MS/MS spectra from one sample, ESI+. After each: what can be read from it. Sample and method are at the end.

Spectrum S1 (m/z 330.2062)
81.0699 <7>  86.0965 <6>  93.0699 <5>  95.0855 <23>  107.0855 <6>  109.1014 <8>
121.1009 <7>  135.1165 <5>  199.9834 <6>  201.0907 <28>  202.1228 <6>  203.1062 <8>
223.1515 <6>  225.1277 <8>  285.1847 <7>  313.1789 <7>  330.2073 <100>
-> Composition C20H28NO3+; not identified further. Confidence 0.98. Retention 285 s.

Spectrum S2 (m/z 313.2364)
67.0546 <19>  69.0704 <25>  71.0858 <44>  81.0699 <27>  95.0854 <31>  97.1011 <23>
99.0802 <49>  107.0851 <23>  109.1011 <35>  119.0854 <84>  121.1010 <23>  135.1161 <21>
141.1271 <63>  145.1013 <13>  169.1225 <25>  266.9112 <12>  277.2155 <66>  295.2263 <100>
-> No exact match. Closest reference: FA 18:2;O3 ([M+H-H2O]+ 311.2217), shifted by +2.0157 (+H2). That gives C18H33O4+. The formula is firmer than the structure. Retention 286 s.

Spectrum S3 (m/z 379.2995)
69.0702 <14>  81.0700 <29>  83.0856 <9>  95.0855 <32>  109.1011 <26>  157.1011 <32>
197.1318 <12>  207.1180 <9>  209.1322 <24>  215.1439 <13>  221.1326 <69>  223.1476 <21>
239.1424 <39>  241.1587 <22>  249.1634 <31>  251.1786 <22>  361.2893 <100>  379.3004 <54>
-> Composition C27H39O+; not identified further. Confidence 0.98. Retention 286 s.

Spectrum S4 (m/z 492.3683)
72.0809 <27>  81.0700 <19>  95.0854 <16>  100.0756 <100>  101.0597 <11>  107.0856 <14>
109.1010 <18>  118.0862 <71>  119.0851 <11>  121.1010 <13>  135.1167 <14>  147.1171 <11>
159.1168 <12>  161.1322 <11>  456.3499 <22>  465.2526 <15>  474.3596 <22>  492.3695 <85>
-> Likely formula C29H49NO5 ([M+H]+, ion C29H50NO5+). Confidence 0.84. Retention 287 s.

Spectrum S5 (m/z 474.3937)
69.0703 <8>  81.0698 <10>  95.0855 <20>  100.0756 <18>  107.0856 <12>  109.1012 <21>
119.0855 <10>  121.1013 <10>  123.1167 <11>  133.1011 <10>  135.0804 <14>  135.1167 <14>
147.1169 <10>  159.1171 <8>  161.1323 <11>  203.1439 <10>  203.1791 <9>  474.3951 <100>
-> Composition C30H52NO3+; not identified further. Confidence 1.00. Retention 288 s.

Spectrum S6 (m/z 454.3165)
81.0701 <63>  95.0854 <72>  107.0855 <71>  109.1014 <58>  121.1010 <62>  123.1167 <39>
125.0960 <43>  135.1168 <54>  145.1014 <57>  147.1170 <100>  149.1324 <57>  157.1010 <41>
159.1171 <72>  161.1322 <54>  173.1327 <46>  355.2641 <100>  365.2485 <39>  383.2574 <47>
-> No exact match. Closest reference: cholic acid, CC(CCC(=O)O)C1CCC2C3C(O)CC4CC(O)CCC4(C)C3CC(O)C12C ([M+NH4]+ 426.3214), shifted by +27.9949 (+CO). Ion C25H44NO6+, neutral C25H40O6. Treat the relationship as a lead only. Retention 288 s.

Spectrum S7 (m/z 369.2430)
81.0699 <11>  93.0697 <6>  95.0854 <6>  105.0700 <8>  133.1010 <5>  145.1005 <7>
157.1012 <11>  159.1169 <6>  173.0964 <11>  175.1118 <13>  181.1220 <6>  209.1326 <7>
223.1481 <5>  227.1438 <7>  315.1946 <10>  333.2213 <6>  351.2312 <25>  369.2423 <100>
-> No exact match. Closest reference: Muricholic acid, CC(CCC(=O)O)C1CCC2C3C(O)C(O)C4CC(O)CCC4(C)C3CCC12C ([M+H-2H2O]+ 373.2737), shifted by -4.0313 (-H4). Ion formula C24H33O3+. The link is tentative. Retention 289 s.

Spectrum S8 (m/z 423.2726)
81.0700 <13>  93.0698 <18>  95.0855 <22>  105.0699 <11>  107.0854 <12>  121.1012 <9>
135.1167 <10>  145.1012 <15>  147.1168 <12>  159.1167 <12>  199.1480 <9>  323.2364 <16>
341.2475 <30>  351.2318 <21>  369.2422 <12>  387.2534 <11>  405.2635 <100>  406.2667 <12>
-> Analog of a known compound (CC(CCC(=O)O)C1CCC2C3C(=O)C(O)C4CC(O)CCC4(C)C3CCC12C); mass difference +15.9949, +O. That gives C24H38O6 ([M+H]+). The link is tentative. Retention 290 s.

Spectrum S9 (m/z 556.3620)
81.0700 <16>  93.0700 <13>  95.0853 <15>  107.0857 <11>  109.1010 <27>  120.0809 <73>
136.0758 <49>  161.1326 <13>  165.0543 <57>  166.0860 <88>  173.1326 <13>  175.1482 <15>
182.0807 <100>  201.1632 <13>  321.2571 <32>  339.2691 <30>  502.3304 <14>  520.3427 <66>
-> Likely formula C33H49NO6 ([M+H]+, ion C33H50NO6+). Confidence 0.93. Retention 293 s.
Chance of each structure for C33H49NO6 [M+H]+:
- Tyr-HDCA, CC(CCC(=O)NC(Cc1ccc(O)cc1)C(=O)O)C1CCC2C3CC(O)C4CC(O)CCC4(C)C3CCC12C (in silico), p=0.18
- Tyr-DCA, CC(CCC(=O)NC(Cc1ccc(O)cc1)C(=O)O)C1CCC2C3CCC4CC(O)CCC4(C)C3CC(O)C12C, p=0.03
- something else, p=0.79

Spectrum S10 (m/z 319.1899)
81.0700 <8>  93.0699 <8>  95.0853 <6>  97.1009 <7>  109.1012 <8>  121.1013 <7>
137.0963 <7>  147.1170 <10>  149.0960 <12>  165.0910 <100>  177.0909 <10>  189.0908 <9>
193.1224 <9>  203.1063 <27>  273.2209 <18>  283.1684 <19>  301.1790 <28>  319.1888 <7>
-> Composition C19H27O4+; not identified further. Confidence 1.00. Retention 294 s.

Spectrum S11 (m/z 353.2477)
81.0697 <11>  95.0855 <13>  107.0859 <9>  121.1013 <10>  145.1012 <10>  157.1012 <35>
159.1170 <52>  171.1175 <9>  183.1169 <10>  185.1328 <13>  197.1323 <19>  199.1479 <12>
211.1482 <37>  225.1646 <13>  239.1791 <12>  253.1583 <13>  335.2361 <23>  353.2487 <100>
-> Composition C24H33O2+; not identified further. Likely class: Steroids and steroid derivatives. Confidence 0.99. Retention 294 s.

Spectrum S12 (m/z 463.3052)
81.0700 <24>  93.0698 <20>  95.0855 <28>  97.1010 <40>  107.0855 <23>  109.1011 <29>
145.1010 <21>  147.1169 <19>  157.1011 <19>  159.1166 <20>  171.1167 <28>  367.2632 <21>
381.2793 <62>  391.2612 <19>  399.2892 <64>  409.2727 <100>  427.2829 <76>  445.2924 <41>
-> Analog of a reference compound (CC(CCC(=O)O)C1CCC2C3C(=O)C(O)C4CC(O)CCC4(C)C3CCC12C); mass difference +56.0262, +C3H4O. Formula C27H42O6, [M+H]+. The scaffold is a hypothesis. Retention 297 s.

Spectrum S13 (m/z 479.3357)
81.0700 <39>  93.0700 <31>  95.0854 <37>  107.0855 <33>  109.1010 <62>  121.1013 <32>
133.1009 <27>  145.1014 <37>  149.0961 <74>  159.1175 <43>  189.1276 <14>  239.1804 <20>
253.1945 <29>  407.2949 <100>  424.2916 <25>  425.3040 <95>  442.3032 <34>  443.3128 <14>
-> Likely formula C28H46O6 ([M+H]+, ion C28H47O6+). Likely class: Steroids and steroid derivatives. Confidence 0.83. Retention 300 s.

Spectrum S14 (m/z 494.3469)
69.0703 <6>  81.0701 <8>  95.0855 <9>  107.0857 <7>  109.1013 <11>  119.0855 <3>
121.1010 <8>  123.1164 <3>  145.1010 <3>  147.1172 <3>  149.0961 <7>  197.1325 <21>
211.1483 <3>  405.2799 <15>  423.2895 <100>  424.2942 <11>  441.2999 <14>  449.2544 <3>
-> Likely formula C28H44O6 ([M+NH4]+, ion C28H48NO6+). Confidence 0.93. Retention 300 s.

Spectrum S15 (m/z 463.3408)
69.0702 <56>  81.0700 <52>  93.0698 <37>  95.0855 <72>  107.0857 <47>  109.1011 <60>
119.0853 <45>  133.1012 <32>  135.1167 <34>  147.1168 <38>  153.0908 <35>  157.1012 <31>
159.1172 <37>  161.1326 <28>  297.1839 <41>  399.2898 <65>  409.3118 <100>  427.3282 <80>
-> Composition C28H47O5+; not identified further. Confidence 0.97. Retention 301 s.

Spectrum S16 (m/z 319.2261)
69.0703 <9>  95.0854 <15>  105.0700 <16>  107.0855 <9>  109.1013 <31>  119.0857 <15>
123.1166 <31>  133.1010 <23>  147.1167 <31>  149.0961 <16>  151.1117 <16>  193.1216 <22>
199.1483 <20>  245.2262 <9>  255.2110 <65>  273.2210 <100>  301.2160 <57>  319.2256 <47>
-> Composition C20H31O3+; not identified further. Likely class: Prenol lipids. Confidence 1.00. Retention 302 s.

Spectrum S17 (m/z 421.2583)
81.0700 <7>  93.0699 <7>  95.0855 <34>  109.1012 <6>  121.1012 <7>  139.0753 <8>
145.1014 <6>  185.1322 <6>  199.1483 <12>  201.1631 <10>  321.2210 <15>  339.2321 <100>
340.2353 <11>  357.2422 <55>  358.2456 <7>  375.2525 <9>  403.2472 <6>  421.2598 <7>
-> Level 3: related to the [M+H]+ ion of Digitoxigenin, CC12CCC(O)CC1CCC1C2CCC2(C)C(C3=CC(=O)OC3)CCC12O, with +CH2O2 (+46.0055 Da). Likely C24H36O6, observed as [M+H]+. The formula is firmer than the structure. Retention 303 s.

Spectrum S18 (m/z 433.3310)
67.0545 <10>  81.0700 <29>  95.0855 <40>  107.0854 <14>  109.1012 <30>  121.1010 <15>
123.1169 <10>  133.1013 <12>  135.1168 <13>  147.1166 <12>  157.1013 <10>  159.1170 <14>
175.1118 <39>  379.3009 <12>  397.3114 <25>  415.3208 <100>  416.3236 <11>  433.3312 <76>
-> Level 3: related to the [M+H-H2O]+ ion of cholestan-6-oxo-3,5-diol (LMST01010126), CC(C)CCCC(C)C1CCC2C3CC(=O)C4(O)CC(O)CCC4(C)C3CCC12C, with +O2 (+31.9898 Da). That gives C27H45O4+. Likely change: two more oxygens. Treat the relationship as a lead only. Retention 303 s.

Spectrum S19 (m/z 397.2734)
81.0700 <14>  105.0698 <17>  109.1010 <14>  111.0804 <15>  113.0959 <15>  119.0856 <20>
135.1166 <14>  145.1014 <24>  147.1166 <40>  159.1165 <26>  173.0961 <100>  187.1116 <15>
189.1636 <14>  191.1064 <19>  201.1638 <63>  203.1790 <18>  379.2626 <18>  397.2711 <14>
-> Composition C26H37O3+; not identified further. Confidence 0.99. Retention 304 s.

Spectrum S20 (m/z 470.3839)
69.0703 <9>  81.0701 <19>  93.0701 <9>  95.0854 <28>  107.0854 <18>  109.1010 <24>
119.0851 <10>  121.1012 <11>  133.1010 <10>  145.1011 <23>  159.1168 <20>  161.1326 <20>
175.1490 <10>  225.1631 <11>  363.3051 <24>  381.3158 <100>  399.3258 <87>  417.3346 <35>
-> Likely formula C27H48O5 ([M+NH4]+, ion C27H52NO5+). Likely class: Steroids and steroid derivatives. Confidence 0.98. Retention 304 s.
Chance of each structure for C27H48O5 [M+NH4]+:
- 5beta-Bufol, CC(CCCC(C)(O)CO)C1CCC2C3C(O)CC4CC(O)CCC4(C)C3CC(O)C12C, p=0.09
- 5alpha-cholestan-3beta,6alpha,8beta,15alpha,24S-triol, CC(C)C(O)CCC(C)C1CC(O)C2C1(C)CCC1C3(C)CCC(O)CC3C(O)CC12O, p=0.06
- something else, p=0.85

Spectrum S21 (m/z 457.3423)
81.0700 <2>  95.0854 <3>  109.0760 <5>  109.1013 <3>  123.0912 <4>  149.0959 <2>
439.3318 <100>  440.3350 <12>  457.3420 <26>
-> Likely formula C28H44N2O3 ([M+H]+, ion C28H45N2O3+). Confidence 0.91. Retention 305 s.

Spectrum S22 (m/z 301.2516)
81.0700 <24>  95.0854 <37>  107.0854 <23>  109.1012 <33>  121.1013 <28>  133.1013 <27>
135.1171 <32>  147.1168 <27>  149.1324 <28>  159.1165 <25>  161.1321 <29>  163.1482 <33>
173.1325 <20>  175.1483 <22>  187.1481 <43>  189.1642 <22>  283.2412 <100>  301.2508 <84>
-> Composition C21H33O+; not identified further. Likely class: Steroids and steroid derivatives. Confidence 1.00. Retention 305 s.

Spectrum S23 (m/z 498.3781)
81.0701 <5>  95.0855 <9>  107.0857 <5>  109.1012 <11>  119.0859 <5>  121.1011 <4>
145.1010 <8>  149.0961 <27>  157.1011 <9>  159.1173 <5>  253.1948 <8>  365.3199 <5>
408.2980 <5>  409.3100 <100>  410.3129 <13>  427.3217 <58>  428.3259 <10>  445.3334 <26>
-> Likely formula C28H48O6 ([M+NH4]+, ion C28H52NO6+). Confidence 0.97. Retention 305 s.
Chance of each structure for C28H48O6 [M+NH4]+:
- CC(C)C(CCC(C)C1CCC2C3C(O)CC4CC(O)C(O)CC4(C)C3CC(O)C12C)C(=O)O, p=0.06
- CC(CCC(C)(O)C(C)C(=O)O)C1CCC2C3C(O)CC4CC(O)CCC4(C)C3CC(O)C12C, p=0.04
- something else, p=0.90

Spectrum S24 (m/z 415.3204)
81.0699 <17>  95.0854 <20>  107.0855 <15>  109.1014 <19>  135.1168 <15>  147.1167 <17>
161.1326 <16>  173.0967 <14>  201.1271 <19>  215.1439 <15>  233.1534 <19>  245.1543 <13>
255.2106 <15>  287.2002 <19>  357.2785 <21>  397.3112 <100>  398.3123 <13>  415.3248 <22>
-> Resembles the [M+H]+ spectrum of zymosterone (CC(C)=CCCC(C)C1CCC2C3=C(CCC21C)C1(C)CCC(=O)CC1CC3, m/z 383.3308); the precursor differs by +O2. Ion C27H43O3+, neutral C27H42O3. The formula is firmer than the structure. Co-elutes with S18, which gives this ion as a fragment: possibly formed in the source. Retention 306 s.

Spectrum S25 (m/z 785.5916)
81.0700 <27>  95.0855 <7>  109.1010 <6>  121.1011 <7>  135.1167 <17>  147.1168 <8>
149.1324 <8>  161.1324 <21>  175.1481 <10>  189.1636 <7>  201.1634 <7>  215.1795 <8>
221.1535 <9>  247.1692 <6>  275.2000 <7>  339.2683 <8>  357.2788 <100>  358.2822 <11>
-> Composition C48H81O8+; not identified further. Confidence 1.00. Retention 310 s.
Chance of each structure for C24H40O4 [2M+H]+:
- Hyodeoxycholic acid, CC(CCC(=O)O)C1CCC2C3CC(O)C4CC(O)CCC4(C)C3CCC12C, p=0.30
- ChenoDeoxyCholic acid, CC(CCC(=O)O)C1CCC2C3C(O)CC4CC(O)CCC4(C)C3CCC12C, p=0.12
- CC(CCC(=O)O)C1CCC2C3CCC4CC(O)CCC4(C)C3C(O)CC12C, p=0.04
- something else, p=0.54

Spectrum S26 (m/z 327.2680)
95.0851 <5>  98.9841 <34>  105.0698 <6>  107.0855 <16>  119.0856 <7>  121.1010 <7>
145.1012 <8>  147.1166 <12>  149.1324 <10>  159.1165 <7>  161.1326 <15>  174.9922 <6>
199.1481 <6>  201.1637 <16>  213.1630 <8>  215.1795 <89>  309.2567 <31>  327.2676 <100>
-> Composition C23H35O+; not identified further. Confidence 1.00. Retention 311 s.
Chance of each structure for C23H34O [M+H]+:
- C=C1C=CCC23CCC4C(CCC5CC(O)CCC54C)C2CCC13, p=0.07
- C#CC(C)C1CCC2C3CC=C4CC(O)CCC4(C)C3CCC12C, p=0.06
- CC1CC(O)CC2CCC3=C4CCC5CCCCC5C4=CCC3C12, p=0.03
- something else, p=0.84

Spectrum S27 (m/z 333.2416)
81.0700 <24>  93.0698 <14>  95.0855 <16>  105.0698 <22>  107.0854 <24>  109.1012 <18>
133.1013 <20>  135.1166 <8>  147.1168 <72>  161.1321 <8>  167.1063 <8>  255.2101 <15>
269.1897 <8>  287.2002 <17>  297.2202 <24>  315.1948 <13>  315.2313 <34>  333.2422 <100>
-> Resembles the [M+H-H2O]+ spectrum of Deoxycholic acid (CC(CCC(=O)O)C1CCC2C3CCC4CC(O)CCC4(C)C3CC(O)C12C, m/z 375.2894); the precursor differs by -C3H6. That gives C21H33O3+. The formula is firmer than the structure. Retention 313 s.

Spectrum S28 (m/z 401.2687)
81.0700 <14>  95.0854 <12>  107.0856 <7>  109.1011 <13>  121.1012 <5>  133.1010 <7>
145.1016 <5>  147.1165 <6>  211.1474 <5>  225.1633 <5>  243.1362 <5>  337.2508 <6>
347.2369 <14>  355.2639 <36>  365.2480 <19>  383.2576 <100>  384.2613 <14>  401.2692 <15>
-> Composition C25H37O4+; not identified further. Confidence 0.99. Retention 320 s.

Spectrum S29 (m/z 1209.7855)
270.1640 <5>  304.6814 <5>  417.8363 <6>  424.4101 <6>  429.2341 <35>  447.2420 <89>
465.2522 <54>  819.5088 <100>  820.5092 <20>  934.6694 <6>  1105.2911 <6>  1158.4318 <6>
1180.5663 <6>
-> No annotation. Retention 325 s.

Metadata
Species: Rattus norvegicus
Instrument: maXis
Material: feces
Method: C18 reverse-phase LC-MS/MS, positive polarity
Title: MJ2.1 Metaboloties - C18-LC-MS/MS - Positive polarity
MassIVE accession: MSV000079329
